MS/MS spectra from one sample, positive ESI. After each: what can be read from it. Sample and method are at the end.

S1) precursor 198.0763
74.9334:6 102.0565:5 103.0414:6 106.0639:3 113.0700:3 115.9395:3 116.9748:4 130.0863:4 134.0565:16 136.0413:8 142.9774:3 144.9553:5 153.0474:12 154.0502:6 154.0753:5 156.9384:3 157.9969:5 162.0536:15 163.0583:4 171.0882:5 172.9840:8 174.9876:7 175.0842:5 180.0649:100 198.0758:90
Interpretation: C9H12NO4+; most likely C9H11NO4 as [M+H]+. No structure assigned. RT = 31 s.
Assigned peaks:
154.0502 = C7H8NO3+ (C2H4O lost)
162.0536 = C9H8NO2+ (2 H2O lost)
180.0649 = C9H10NO3+ (H2O lost)
198.0758 = C9H12NO4+ (precursor)

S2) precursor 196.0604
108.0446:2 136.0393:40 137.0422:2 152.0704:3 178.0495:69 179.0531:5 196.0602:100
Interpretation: C9H10NO4+; most likely C9H9NO4 as [M+H]+. No structure assigned. RT = 130 s.
Assigned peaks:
136.0393 = C7H6NO2+ (C2H4O2 lost)
152.0704 = C8H10NO2+ (CO2 lost)
178.0495 = C9H8NO3+ (H2O lost)
196.0602 = C9H10NO4+ (precursor)

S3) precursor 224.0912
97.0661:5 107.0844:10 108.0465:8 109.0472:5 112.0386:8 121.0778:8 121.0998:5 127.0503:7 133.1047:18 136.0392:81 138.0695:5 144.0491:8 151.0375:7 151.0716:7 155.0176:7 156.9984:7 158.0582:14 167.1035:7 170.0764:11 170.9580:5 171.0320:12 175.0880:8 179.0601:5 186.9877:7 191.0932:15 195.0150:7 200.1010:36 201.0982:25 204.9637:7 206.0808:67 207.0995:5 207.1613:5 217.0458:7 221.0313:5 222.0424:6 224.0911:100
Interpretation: C11H14NO4+; most likely C11H13NO4 as [M+H]+. No structure assigned. Likely class: Benzene and substituted derivatives. RT = 183 s.
Assigned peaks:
107.0844 = C8H11+
112.0386 = C5H6NO2+
136.0392 = C7H6NO2+ (C4H8O2 lost)
206.0808 = C11H12NO3+ (H2O lost)
224.0911 = C11H14NO4+ (precursor)
Ranked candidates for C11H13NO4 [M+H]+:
0.14 2-hydroxy-5-(2-methylpropanoylamino)benzoic acid, CC(C)C(=O)Nc1ccc(O)c(C(=O)O)c1
0.13 5-(butanoylamino)-2-hydroxybenzoic acid, CCCC(=O)Nc1ccc(O)c(C(=O)O)c1
0.73 other

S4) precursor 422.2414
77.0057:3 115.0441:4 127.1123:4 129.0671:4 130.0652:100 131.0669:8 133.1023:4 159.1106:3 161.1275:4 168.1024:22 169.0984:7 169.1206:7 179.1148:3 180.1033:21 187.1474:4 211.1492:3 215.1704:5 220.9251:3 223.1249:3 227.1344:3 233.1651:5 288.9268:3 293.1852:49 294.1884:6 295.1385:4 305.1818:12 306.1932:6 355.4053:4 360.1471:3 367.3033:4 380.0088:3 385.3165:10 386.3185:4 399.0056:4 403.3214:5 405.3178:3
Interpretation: C25H32N3O3+; most likely C25H31N3O3 as [M+H]+. No structure assigned. RT = 274 s.
Assigned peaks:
130.0652 = C9H8N+
168.1024 = C9H14NO2+
187.1474 = C14H19+
233.1651 = C14H21N2O+
293.1852 = C16H25N2O3+

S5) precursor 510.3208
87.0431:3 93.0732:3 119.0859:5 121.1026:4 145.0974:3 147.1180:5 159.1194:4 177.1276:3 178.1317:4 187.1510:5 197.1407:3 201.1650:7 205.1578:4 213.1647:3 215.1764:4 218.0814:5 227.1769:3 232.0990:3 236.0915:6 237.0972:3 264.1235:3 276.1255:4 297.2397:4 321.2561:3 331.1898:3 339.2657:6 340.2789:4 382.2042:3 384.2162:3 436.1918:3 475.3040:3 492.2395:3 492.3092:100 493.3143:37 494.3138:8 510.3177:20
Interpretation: Composition C31H44NO5+; not identified further. This ion alone may not settle the call. RT = 312 s.
Assigned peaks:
119.0859 = C9H11+
218.0814 = C12H12NO3+
236.0915 = C12H14NO4+
339.2657 = C24H35O+
492.3092 = C31H42NO4+ (H2O lost)
510.3177 = C31H44NO5+ (precursor)

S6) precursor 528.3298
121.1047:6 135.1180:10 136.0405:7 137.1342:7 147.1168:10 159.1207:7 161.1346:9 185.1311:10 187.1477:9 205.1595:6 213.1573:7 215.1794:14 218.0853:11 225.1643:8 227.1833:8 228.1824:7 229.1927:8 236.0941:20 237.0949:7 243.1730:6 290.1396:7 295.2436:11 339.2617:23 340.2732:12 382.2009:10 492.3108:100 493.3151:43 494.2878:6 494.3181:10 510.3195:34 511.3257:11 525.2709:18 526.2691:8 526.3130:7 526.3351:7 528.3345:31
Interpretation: C31H46NO6+; most likely C31H45NO6 as [M+H]+. No structure assigned. Likely class: Steroids and steroid derivatives. RT = 330 s.
Assigned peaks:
147.1168 = C11H15+
185.1311 = C14H17+
187.1477 = C14H19+
205.1595 = C14H21O+
215.1794 = C16H23+
225.1643 = C17H21+
243.1730 = C17H23O+
290.1396 = C16H20NO4+
382.2009 = C23H28NO4+
492.3108 = C31H42NO4+ (2 H2O lost)
494.2878 = C30H40NO5+ (CH6O lost)
510.3195 = C31H44NO5+ (H2O lost)
528.3345 = C31H46NO6+ (precursor)
Ranked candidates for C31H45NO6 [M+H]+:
0.12 CC(CCC(=O)Nc1ccc(O)c(C(=O)O)c1)C1CCC2C3CCC4CC(O)CCC4(C)C3CC(O)C12C (in silico)
0.07 CC(CCC(=O)Nc1ccc(O)c(C(=O)O)c1)C1CCC2C3C(O)CC4CC(O)CCC4(C)C3CCC12C
0.81 other

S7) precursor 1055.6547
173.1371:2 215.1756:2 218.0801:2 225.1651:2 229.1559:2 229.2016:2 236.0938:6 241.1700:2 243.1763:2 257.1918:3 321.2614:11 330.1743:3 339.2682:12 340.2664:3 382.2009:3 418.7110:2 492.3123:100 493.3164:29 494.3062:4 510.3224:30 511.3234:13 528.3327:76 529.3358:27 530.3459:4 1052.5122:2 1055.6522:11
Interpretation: Composition C62H91N2O12+; not identified further. RT = 332 s.
Assigned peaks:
321.2614 = C17H37O5+
339.2682 = C24H35O+
510.3224 = C31H44NO5+
1055.6522 = C62H91N2O12+ (precursor)

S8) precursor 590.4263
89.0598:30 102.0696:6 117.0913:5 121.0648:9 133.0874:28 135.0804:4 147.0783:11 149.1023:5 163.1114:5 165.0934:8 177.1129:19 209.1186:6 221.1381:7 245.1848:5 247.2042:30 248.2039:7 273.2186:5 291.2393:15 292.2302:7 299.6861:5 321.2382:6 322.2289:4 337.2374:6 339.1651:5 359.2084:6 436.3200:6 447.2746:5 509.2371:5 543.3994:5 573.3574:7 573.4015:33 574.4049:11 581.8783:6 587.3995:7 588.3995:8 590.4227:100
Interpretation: Composition C31H60NO9+; not identified further. Likely class: Phenol ethers. RT = 384 s.
Assigned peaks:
117.0913 = C6H13O2+
121.0648 = C8H9O+
135.0804 = C9H11O+
163.1114 = C11H15O+
209.1186 = C15H15N+•
247.2042 = C17H27O+
322.2289 = C23H30O+•
339.1651 = C14H27O9+
573.4015 = C31H57O9+ (NH3 lost)
590.4227 = C31H60NO9+ (precursor)

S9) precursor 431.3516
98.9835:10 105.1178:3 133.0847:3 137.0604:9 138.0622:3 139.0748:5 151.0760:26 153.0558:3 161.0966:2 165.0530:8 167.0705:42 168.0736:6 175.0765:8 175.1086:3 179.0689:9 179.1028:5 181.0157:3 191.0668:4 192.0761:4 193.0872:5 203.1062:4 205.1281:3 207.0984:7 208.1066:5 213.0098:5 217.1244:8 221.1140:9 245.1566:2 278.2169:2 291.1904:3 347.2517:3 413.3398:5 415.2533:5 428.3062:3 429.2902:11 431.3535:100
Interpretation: Composition C28H47O3+; not identified further. RT = 554 s.
Assigned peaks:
137.0604 = C8H9O2+
139.0748 = C8H11O2+
151.0760 = C9H11O2+
161.0966 = C11H13O+
167.0705 = C9H11O3+
179.0689 = C10H11O3+
203.1062 = C13H15O2+
413.3398 = C28H45O2+ (H2O lost)
431.3535 = C28H47O3+ (precursor)

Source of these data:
Species: Homo sapiens
Instrument: maXis impact HD
Material: stool (fecal swab)
Extract: 90% ethanol-water
Method: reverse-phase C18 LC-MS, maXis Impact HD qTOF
Dataset: American Gut Phase 1 - Metabolomics
Tags: human, stool, fecal, metabolome
